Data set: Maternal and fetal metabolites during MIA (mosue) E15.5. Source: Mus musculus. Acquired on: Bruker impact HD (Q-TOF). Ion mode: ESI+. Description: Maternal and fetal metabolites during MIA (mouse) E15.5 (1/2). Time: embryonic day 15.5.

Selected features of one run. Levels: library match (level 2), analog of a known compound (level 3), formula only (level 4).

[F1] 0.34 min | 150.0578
- ++++, 50-100%: 150.0578 [C5H12NO2S+ precursor]
- +++, 15-50%: 104.0525 [C4H10NS+ (loss of CH2O2)] / 133.0309 [C5H9O2S+ (loss of NH3)]
- ++, 4-15%: 102.0548 [C4H8NO2+ (loss of CH4S)]
- +, 0-4%: 84.0442 / 87.0267 / 105.0534 / 132.0535 / 134.0358
[M+H]+ of C5H11NO2S: Methionine, CSCCC(N)C(=O)O. (p = 0.91).
Possible structures for C5H11NO2S [M+H]+ (probability): Methionine, CSCCC(N)C(=O)O, p=91%; other, p=9%

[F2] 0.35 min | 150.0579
- ++++, 50-100%: 150.0577 [C5H12NO2S+ precursor]
- +++, 15-50%: 104.0526 [C4H10NS+ (loss of CH2O2)] / 133.0308 [C5H9O2S+ (loss of NH3)]
- ++, 4-15%: 102.0546 [C4H8NO2+ (loss of CH4S)]
- +, 0-4%: 134.0344
[M+H]+ of C5H11NO2S: Methionine, CSCCC(N)C(=O)O. Likely class: Carboxylic acids and derivatives. (p = 0.91).
Possible structures for C5H11NO2S [M+H]+ (probability): Methionine, CSCCC(N)C(=O)O, p=91%; other, p=9%

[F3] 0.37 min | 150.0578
- ++++, 50-100%: 150.0579 [C5H12NO2S+ precursor]
- +++, 15-50%: 104.0522 [C4H10NS+ (loss of CH2O2)] / 133.0315 [C5H9O2S+ (loss of NH3)]
- ++, 4-15%: 102.0544 [C4H8NO2+ (loss of CH4S)]
- +, 0-4%: 84.0435 / 85.0262 / 85.0473 / 87.0259 [C4H7S+ (loss of CH5NO2)] / 105.0569 / 134.0343
[M+H]+ of C5H11NO2S: Methionine, CSCCC(N)C(=O)O. (p = 0.91).
Possible structures for C5H11NO2S [M+H]+ (probability): Methionine, CSCCC(N)C(=O)O, p=91%; other, p=9%

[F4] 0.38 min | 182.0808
- ++++, 50-100%: 136.0755 [C8H10NO+ (loss of CH2O2)] / 165.0546 [C9H9O3+ (loss of NH3)] / 182.0813 [C9H12NO3+ precursor]
- +++, 15-50%: 123.0430 [C7H7O2+ (loss of C2H5NO)]
- ++, 4-15%: 91.0538 [C7H7+ (loss of C2H5NO3)] / 119.0503 / 137.0774 / 147.0440 [C9H7O2+ (loss of H2O + NH3)] / 166.0569
- +, 0-4%: 131.9761
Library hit: Tyrosine; C9H11NO3; [M+H]+; NC(Cc1ccc(O)cc1)C(=O)O.

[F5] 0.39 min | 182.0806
- ++++, 50-100%: 136.0751 [C8H10NO+ (loss of CH2O2)] / 165.0539 [C9H9O3+ (loss of NH3)] / 182.0805 [C9H12NO3+ precursor]
- +++, 15-50%: 119.0484 [C8H7O+ (loss of CH5NO2)] / 123.0436 [C7H7O2+ (loss of C2H5NO)] / 147.0438 [C9H7O2+ (loss of H2O + NH3)]
- ++, 4-15%: 121.0638 [C8H9O+ (loss of CH3NO2)] / 124.0462 / 159.9691 / 166.0560
Neutral formula C9H11NO3 ([M+H]+); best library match Tyrosine, SMILES OC(=O)C(N)Cc1ccc(O)cc1.

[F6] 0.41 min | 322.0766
- ++++, 50-100%: 194.0442 [C9H8NO4+ (loss of C2H8O6)] / 212.0529 / 258.0588 [C10H12NO7+ (loss of CH2O2 + H2O)] / 276.0730 / 286.0532 / 322.0747 [C11H16NO10+ precursor]
- +++, 15-50%: 84.0433 [C4H6NO+] / 130.0499 [C5H8NO3+ (loss of C6H8O7)] / 176.0350 / 304.0636 [C11H14NO9+ (loss of H2O)]
Ion C11H16NO10+, likely [M+H]+ of C11H15NO10; structure open. (p = 0.95).
Possible structures for C11H15NO10 [M+H]+ (probability): O=C(O)CCC(NC(=O)CC(O)(CC(=O)O)C(=O)O)C(=O)O, p=37%; O=C(O)CCC(NC(=O)C(O)(CC(=O)O)CC(=O)O)C(=O)O, p=11%; NC(CCC(=O)O)C(=O)OC(CC(=O)O)(CC(=O)O)C(=O)O, p=6%; other, p=46%

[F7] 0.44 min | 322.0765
- ++++, 50-100%: 84.0444 [C4H6NO+] / 194.0458 / 212.0545 [C9H10NO5+ (loss of C2H6O5)] / 258.0616 / 276.0685 / 286.0564
- +++, 15-50%: 130.0478 / 240.0488 [C10H10NO6+ (loss of CH6O4)] / 304.0645 [C11H14NO9+ (loss of H2O)] / 322.0738 [C11H16NO10+ precursor]
Ion C11H16NO10+, likely [M+H]+ of C11H15NO10; structure open. (p = 0.96).
Possible structures for C11H15NO10 [M+H]+ (probability): O=C(O)CCC(NC(=O)CC(O)(CC(=O)O)C(=O)O)C(=O)O, p=19%; O=C(O)CCC(NC(=O)C(O)(CC(=O)O)CC(=O)O)C(=O)O, p=6%; other, p=75%

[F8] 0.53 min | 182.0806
- ++++, 50-100%: 136.0754 [C8H10NO+ (loss of CH2O2)] / 165.0539 [C9H9O3+ (loss of NH3)] / 182.0802 [C9H12NO3+ precursor]
- +++, 15-50%: 123.0436 [C7H7O2+ (loss of C2H5NO)]
- ++, 4-15%: 119.0493 [C8H7O+ (loss of CH5NO2)] / 147.0408 / 159.9682 / 166.0565
- +, 0-4%: 137.0793 / 141.9574
Neutral formula C9H11NO3 ([M+H]+); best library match Tyrosine, SMILES NC(Cc1ccc(O)cc1)C(=O)O.

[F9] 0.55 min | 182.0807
- ++++, 50-100%: 136.0750 [C8H10NO+ (loss of CH2O2)] / 165.0542 [C9H9O3+ (loss of NH3)] / 182.0805 [C9H12NO3+ precursor]
- +++, 15-50%: 123.0433 [C7H7O2+ (loss of C2H5NO)]
- ++, 4-15%: 119.0492 [C8H7O+ (loss of CH5NO2)] / 137.0782 / 147.0446
- +, 0-4%: 141.9563 / 159.9698 / 166.0574
Putatively Tyrosine (C9H11NO3, [M+H]+): NC(Cc1ccc(O)cc1)C(=O)O

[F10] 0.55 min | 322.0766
- ++++, 50-100%: 84.0430 / 130.0499 [C5H8NO3+ (loss of C6H8O7)] / 194.0444 [C9H8NO4+ (loss of C2H8O6)] / 212.0544 [C9H10NO5+ (loss of C2H6O5)] / 240.0510 / 258.0612 [C10H12NO7+ (loss of CH2O2 + H2O)] / 276.0683 / 286.0561 [C11H12NO8+ (loss of 2 H2O)] / 304.0662 [C11H14NO9+ (loss of H2O)] / 322.0742 [C11H16NO10+ precursor]
Ion C11H16NO10+, likely [M+H]+ of C11H15NO10; structure open. (p = 0.97).
Possible structures for C11H15NO10 [M+H]+ (probability): O=C(O)CCC(NC(=O)CC(O)(CC(=O)O)C(=O)O)C(=O)O, p=37%; O=C(O)CCC(NC(=O)C(O)(CC(=O)O)CC(=O)O)C(=O)O, p=11%; NC(CCC(=O)O)C(=O)OC(CC(=O)O)(CC(=O)O)C(=O)O, p=6%; other, p=46%

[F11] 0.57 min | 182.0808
- ++++, 50-100%: 136.0749 [C8H10NO+ (loss of CH2O2)] / 165.0535 [C9H9O3+ (loss of NH3)] / 182.0802 [C9H12NO3+ precursor]
- +++, 15-50%: 123.0434 [C7H7O2+ (loss of C2H5NO)]
- ++, 4-15%: 119.0484 [C8H7O+ (loss of CH5NO2)] / 137.0780 / 147.0428 [C9H7O2+ (loss of H2O + NH3)] / 159.9672 / 166.0582
- +, 0-4%: 141.9558
[M+H]+ of Tyrosine (C9H11NO3); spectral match. O=C(O)C(N)Cc1ccc(O)cc1

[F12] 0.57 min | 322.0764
- ++++, 50-100%: 194.0448 [C9H8NO4+ (loss of C2H8O6)] / 212.0560 / 258.0599 [C10H12NO7+ (loss of CH2O2 + H2O)] / 276.0701 [C10H14NO8+ (loss of CH2O2)] / 286.0547 [C11H12NO8+ (loss of 2 H2O)] / 304.0646 [C11H14NO9+ (loss of H2O)]
- +++, 15-50%: 130.0487 [C5H8NO3+ (loss of C6H8O7)] / 176.0353 / 240.0497 [C10H10NO6+ (loss of CH6O4)] / 322.0759 [C11H16NO10+ precursor]
Ion C11H16NO10+, likely [M+H]+ of C11H15NO10; structure open. Likely class: Carboxylic acids and derivatives. (p = 0.98).
Possible structures for C11H15NO10 [M+H]+ (probability): O=C(O)CCC(NC(=O)CC(O)(CC(=O)O)C(=O)O)C(=O)O, p=19%; O=C(O)CCC(NC(=O)C(O)(CC(=O)O)CC(=O)O)C(=O)O, p=6%; other, p=75%

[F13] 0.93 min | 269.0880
- ++++, 50-100%: 136.0608 [C4H10NO4+ (loss of C6H3N3O)] / 137.0451 [C5H5N4O+ from *n1cnc2c(=O)nc[nH]c21]
- ++, 4-15%: 138.0488
- +, 0-4%: 119.0345
[M+H]+ of C10H12N4O5: Inosine, O=c1nc[nH]c2c1ncn2C1OC(CO)C(O)C1O. Likely class: Purine nucleosides. (p = 0.91).
Possible structures for C10H12N4O5 [M+H]+ (probability): Inosine, O=c1nc[nH]c2c1ncn2C1OC(CO)C(O)C1O, p=91%; other, p=9%

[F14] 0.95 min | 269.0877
- ++++, 50-100%: 136.0610 / 137.0451 [C5H5N4O+ from *n1cnc2c(=O)nc[nH]c21]
- ++, 4-15%: 138.0469
[M+H]+ of C10H12N4O5: Inosine, O=c1nc[nH]c2c1ncn2C1OC(CO)C(O)C1O. (p = 0.91).
Possible structures for C10H12N4O5 [M+H]+ (probability): Inosine, O=c1nc[nH]c2c1ncn2C1OC(CO)C(O)C1O, p=91%; other, p=9%

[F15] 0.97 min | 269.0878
- ++++, 50-100%: 136.0609 [C4H10NO4+ (loss of C6H3N3O)] / 137.0450 [C5H5N4O+ from *n1cnc2c(=O)nc[nH]c21]
- ++, 4-15%: 138.0463
[M+H]+ of C10H12N4O5: Inosine, O=c1nc[nH]c2c1ncn2C1OC(CO)C(O)C1O. (p = 0.91).
Possible structures for C10H12N4O5 [M+H]+ (probability): Inosine, O=c1nc[nH]c2c1ncn2C1OC(CO)C(O)C1O, p=91%; other, p=9%

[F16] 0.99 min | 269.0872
- ++++, 50-100%: 136.0609 [C4H10NO4+ (loss of C6H3N3O)] / 137.0447 [C5H5N4O+ from *n1cnc2c(=O)nc[nH]c21]
- ++, 4-15%: 119.0361 / 138.0464
[M+H]+ of C10H12N4O5: Inosine, O=c1nc[nH]c2c1ncn2C1OC(CO)C(O)C1O. Likely class: Purine nucleosides. (p = 0.91).
Possible structures for C10H12N4O5 [M+H]+ (probability): Inosine, O=c1nc[nH]c2c1ncn2C1OC(CO)C(O)C1O, p=91%; other, p=9%

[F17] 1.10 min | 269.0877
- ++++, 50-100%: 137.0449 [C5H5N4O+ from *n1cnc2c(=O)nc[nH]c21]
- +++, 15-50%: 136.0612
- ++, 4-15%: 138.0474
- +, 0-4%: 119.0354
[M+H]+ of C10H12N4O5: Inosine, O=c1nc[nH]c2c1ncn2C1OC(CO)C(O)C1O. Likely class: Purine nucleosides. (p = 0.91).
Possible structures for C10H12N4O5 [M+H]+ (probability): Inosine, O=c1nc[nH]c2c1ncn2C1OC(CO)C(O)C1O, p=91%; other, p=9%

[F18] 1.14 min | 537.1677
- ++++, 50-100%: 137.0449
- +++, 15-50%: 268.1058 / 269.0879
- ++, 4-15%: 136.0618 [C5H6N5+] / 138.0448
- +, 0-4%: 271.0944 / 457.9560
The ion is C20H25N8O10+. Likely class: Purine nucleosides. (p = 0.91).
Possible structures for C10H12N4O5 [2M+H]+ (probability): Inosine, O=c1nc[nH]c2c1ncn2C1OC(CO)C(O)C1O, p=30%; other, p=70%

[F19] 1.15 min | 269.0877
- ++++, 50-100%: 136.0615 / 137.0452 [C5H5N4O+ from *n1cnc2c(=O)nc[nH]c21]
- ++, 4-15%: 138.0488
- +, 0-4%: 119.0341
[M+H]+ of C10H12N4O5: Inosine, O=c1nc[nH]c2c1ncn2C1OC(CO)C(O)C1O. (p = 0.91).
Possible structures for C10H12N4O5 [M+H]+ (probability): Inosine, O=c1nc[nH]c2c1ncn2C1OC(CO)C(O)C1O, p=91%; other, p=9%

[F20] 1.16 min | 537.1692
- ++++, 50-100%: 137.0450 [C5H5N4O+]
- +++, 15-50%: 268.1031 / 269.0897
- ++, 4-15%: 136.0603 / 138.0475
- +, 0-4%: 119.0330 / 152.0529 / 270.0877 / 361.0008 / 445.8754
The ion is C20H25N8O10+. (p = 0.91).
Possible structures for C10H12N4O5 [2M+H]+ (probability): Inosine, O=c1nc[nH]c2c1ncn2C1OC(CO)C(O)C1O, p=30%; other, p=70%

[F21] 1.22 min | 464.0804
- ++++, 50-100%: 252.0723 / 464.0818 [C14H19N5O11P+ precursor]
- +++, 15-50%: 162.0771 [C7H8N5+]
- ++, 4-15%: 136.0591 [C4H10NO4+] / 137.0630 / 192.0520 [C5H11N3O3P+] / 206.0653 / 234.0642 / 253.0708 / 443.9626
[M+H]+ of C14H18N5O11P. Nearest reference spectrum 2-[[9-[(2S,3S,4R,5R)-3,4-dihydroxy-5-(phosphonooxymethyl)oxolan-2-yl]purin-6-yl]amino]butanedioic acid, O=C(O)CC(Nc1ncnc2c1ncn2C1OC(COP(=O)(O)O)C(O)C1O)C(=O)O; the fit is partial, so an isomer is as likely.

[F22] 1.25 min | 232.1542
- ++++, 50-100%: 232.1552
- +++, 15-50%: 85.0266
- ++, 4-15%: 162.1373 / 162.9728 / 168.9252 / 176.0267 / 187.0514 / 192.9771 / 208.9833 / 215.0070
acylcarnitine; CAR 4:0; C11H21NO4; [M+H]+.

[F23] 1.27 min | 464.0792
- ++++, 50-100%: 252.0722 / 464.0807 [C14H19N5O11P+ precursor]
- ++, 4-15%: 136.0612 [C5H6N5+] / 162.0745 / 192.0501 / 193.0561 / 206.0689 [C6H13N3O3P+] / 234.0631 [C7H13N3O4P+] / 253.0775 / 408.1378
Level 3: C14H18N5O11P | [M+H]+ | 2-[[9-[(2S,3S,4R,5R)-3,4-dihydroxy-5-(phosphonooxymethyl)oxolan-2-yl]purin-6-yl]amino]butanedioic acid or isomer | O=C(O)CC(Nc1ncnc2c1ncn2C1OC(COP(=O)(O)O)C(O)C1O)C(=O)O

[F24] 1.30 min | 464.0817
- ++++, 50-100%: 252.0716 / 464.0843 [C14H19N5O11P+ precursor]
- ++, 4-15%: 162.0793 / 188.0516 / 192.0513 [C7H6N5O2+] / 205.0080 / 206.0679 [C6H13N3O3P+] / 234.0577 / 235.0714 / 253.0742
Tentative: 2-[[9-[(2S,3S,4R,5R)-3,4-dihydroxy-5-(phosphonooxymethyl)oxolan-2-yl]purin-6-yl]amino]butanedioic acid (C14H18N5O11P, [M+H]+), O=C(O)CC(Nc1ncnc2c1ncn2C1OC(COP(=O)(O)O)C(O)C1O)C(=O)O, or a close isomer.

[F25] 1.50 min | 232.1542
- ++++, 50-100%: 232.1535 [C11H22NO4+ precursor]
- +++, 15-50%: 85.0284 [C4H5O2+ (loss of C7H17NO2)]
- ++, 4-15%: 173.0807 [C8H13O4+ (loss of C3H9N)]
- +, 0-4%: 84.9591 / 116.9860 / 126.0926 / 145.1047 / 170.9607 / 181.0201 / 208.9774
The ion is C11H22NO4+. (p = 0.95)

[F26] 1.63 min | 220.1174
- ++++, 50-100%: 220.1176 [C9H18NO5+ precursor]
- +++, 15-50%: 90.0547 [C3H8NO2+ (loss of C6H10O3)] / 202.1073 [C9H16NO4+ (loss of H2O)]
- ++, 4-15%: 103.0747 [C5H11O2+ from *C(O)C(C)(C)CO] / 116.0340 [C4H6NO3+ from *C(=O)NCCC(=O)O] / 124.0747 [C7H10NO+ (loss of C2H8O4)] / 184.0958 [C9H14NO3+ (loss of 2 H2O)]
- +, 0-4%: 98.0239 [C4H4NO2+ (loss of C5H14O3)] / 142.0862 [C7H12NO2+ (loss of C2H6O3)] / 203.1081
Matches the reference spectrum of pantothenic acid. Formula C9H17NO5, ion [M+H]+, structure CC(C)(CO)C(O)C(=O)NCCC(=O)O.

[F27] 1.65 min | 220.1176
- ++++, 50-100%: 220.1174 [C9H18NO5+ precursor]
- ++, 4-15%: 90.0545 [C3H8NO2+ (loss of C6H10O3)] / 184.0958 [C9H14NO3+ (loss of 2 H2O)] / 202.1071 [C9H16NO4+ (loss of H2O)]
- +, 0-4%: 85.0638 [C5H9O+ (loss of C4H9NO4)] / 98.0226 [C4H4NO2+ (loss of C5H14O3)] / 100.0388 [C4H6NO2+ (loss of C5H12O3)] / 116.0337 [C4H6NO3+ from *C(=O)NCCC(=O)O] / 124.0745 [C7H10NO+ (loss of C2H8O4)] / 160.0959 [C7H14NO3+ from *CNC(=O)C(O)C(C)(C)CO]
pantothenic acid, C9H17NO5, [M+H]+, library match (level 2). SMILES CC(C)(CO)C(O)C(=O)NCCC(=O)O

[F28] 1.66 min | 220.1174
- ++++, 50-100%: 220.1171 [C9H18NO5+ precursor]
- +++, 15-50%: 90.0546 [C3H8NO2+ (loss of C6H10O3)]
- ++, 4-15%: 184.0962 [C9H14NO3+ (loss of 2 H2O)] / 202.1063 [C9H16NO4+ (loss of H2O)]
- +, 0-4%: 98.0219 / 116.0335 [C4H6NO3+ from *C(=O)NCCC(=O)O] / 124.0748 [C7H10NO+ (loss of C2H8O4)] / 142.0857 [C7H12NO2+ (loss of C2H6O3)] / 160.0974 / 166.0844
pantothenic acid, C9H17NO5, [M+H]+, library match (level 2). SMILES CC(C)(CO)C(O)C(=O)NCCC(=O)O

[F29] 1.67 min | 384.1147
- ++++, 50-100%: 252.0721 [C9H10N5O4+ from *n1cnc2c(NC(CC(=O)O)C(=O)O)ncnc21] / 384.1140 [C14H18N5O8+ precursor]
- +++, 15-50%: 162.0775 [C7H8N5+]
- ++, 4-15%: 136.0620 [C5H6N5+ protonated adenine] / 188.0564 [C8H6N5O+ (loss of C6H12O7)] / 192.0516 [C7H6N5O2+ (loss of C7H12O6)] / 206.0671 [C8H8N5O2+ (loss of C6H10O6)] / 234.0621 [C9H8N5O3+ (loss of C5H10O5)] / 253.0741
- +, 0-4%: 163.0802
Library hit: S-N6-succinyladenosine; C14H17N5O8; [M+H]+; O=C(O)CC(Nc1ncnc2c1ncn2C1OC(CO)C(O)C1O)C(=O)O.

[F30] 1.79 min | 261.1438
- ++++, 50-100%: 261.1418 [C11H21N2O5+ precursor]
- +++, 15-50%: 86.0961 [C5H12N+ (loss of C6H9NO5)] / 132.1015 [C6H14NO2+ (loss of C5H7NO3)] / 198.1159
- ++, 4-15%: 84.0446 [C4H6NO+ (loss of C7H15NO4)] / 130.0490 [C5H8NO3+ (loss of C6H13NO2)] / 142.0478 / 244.1179 [C11H18NO5+ (loss of NH3)]
- +, 0-4%: 152.1063 [C9H14NO+ (loss of C2H7NO4)] / 193.0323
[M+H]+, C11H20N2O5, CC(C)CC(NC(=O)CCC(N)C(=O)O)C(=O)O, gamma-Glutamylleucine [level 2] Stereochemistry is not determined.

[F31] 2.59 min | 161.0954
- ++++, 50-100%: 129.0691 [C10H9+ (loss of CH4O)] / 161.0944 [C11H13O+ precursor]
- +++, 15-50%: 128.0619 [C10H8+•] / 130.0749 / 131.0844 [C10H11+ (loss of CH2O)]
- ++, 4-15%: 141.9496
- +, 0-4%: 137.0538
The ion is C11H13O+. (p = 0.97)

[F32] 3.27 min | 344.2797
- ++++, 50-100%: 344.2799 [C19H38NO4+ precursor]
- +++, 15-50%: 85.0285 [C4H5O2+]
- ++, 4-15%: 144.0995 / 285.2054 [C16H29O4+ (loss of C3H9N)]
- +, 0-4%: 109.1008 [C8H13+] / 163.0759 / 183.1539 / 183.1768 / 325.1582 / 342.3394
The ion is C19H38NO4+. (p = 1.00)

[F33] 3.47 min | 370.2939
- ++++, 50-100%: 370.2948 [C21H40NO4+ precursor]
- ++, 4-15%: 85.0286 [C4H5O2+]
- +, 0-4%: 83.0863 / 86.0340 / 109.1015 [C8H13+] / 209.1848 / 229.1549 / 269.0481 / 311.2197 [C18H31O4+ (loss of C3H9N)] / 368.2760
Level 3: CAR 14:1 | C21H39NO4 | [M+H]+.

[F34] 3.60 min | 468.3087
- ++++, 50-100%: 468.3084 [C22H47NO7P+ precursor]
- +++, 15-50%: 184.0731 [C5H15NO4P+]
- ++, 4-15%: 104.1068 [C5H14NO+]
- +, 0-4%: 86.0947 / 124.9994 [C2H6O4P+] / 185.0777 / 258.1112 / 285.2447 / 450.2965 [C22H45NO6P+ (loss of H2O)]
LPC 14:0, C22H46NO7P, [M+H]+; lysophosphatidylcholine by its class-specific fragments.

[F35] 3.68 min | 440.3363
- ++++, 50-100%: 440.3387 [C25H46NO5+ precursor]
- +++, 15-50%: 85.0277 [C4H5O2+] / 438.2065
- ++, 4-15%: 95.0884 / 109.1068 / 133.1014 [C10H13+] / 187.1440 / 341.0215 / 347.2389 / 403.2141
[M+H]+ of CAR 18:2;O, C25H45NO5 (rule-based lipid annotation).

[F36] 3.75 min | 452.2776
- ++++, 50-100%: 311.2557 [C19H35O3+ (loss of C2H8NO4P)] / 452.2750 [C21H43NO7P+ precursor]
- +++, 15-50%: 312.2551
- ++, 4-15%: 133.0849 [C6H13O3+] / 142.0263 [C2H9NO4P+] / 387.0077 / 391.2157 / 404.1872 / 409.0162 / 431.2432
[M+H]+ of LPE 16:1, C21H42NO7P (rule-based lipid annotation).

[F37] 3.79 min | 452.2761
- ++++, 50-100%: 311.2547 / 452.2812
- +++, 15-50%: 434.2215 / 434.2643 [C21H41NO6P+ (loss of H2O)]
- ++, 4-15%: 83.0832 / 159.0469 / 185.0170 / 312.2582 / 318.6580 / 381.4041
Lipid: LPE 16:1 (C21H42NO7P, [M+H]+).

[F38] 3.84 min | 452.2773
- ++++, 50-100%: 311.2592 / 452.2746 [C21H43NO7P+ precursor]
- +++, 15-50%: 214.0744 [C10H15O3P+•] / 221.1465 / 312.2603 / 434.2613
- ++, 4-15%: 93.0639 / 181.0332 / 213.0069 / 358.9961
lysophosphatidylethanolamine; LPE 16:1; C21H42NO7P; [M+H]+.
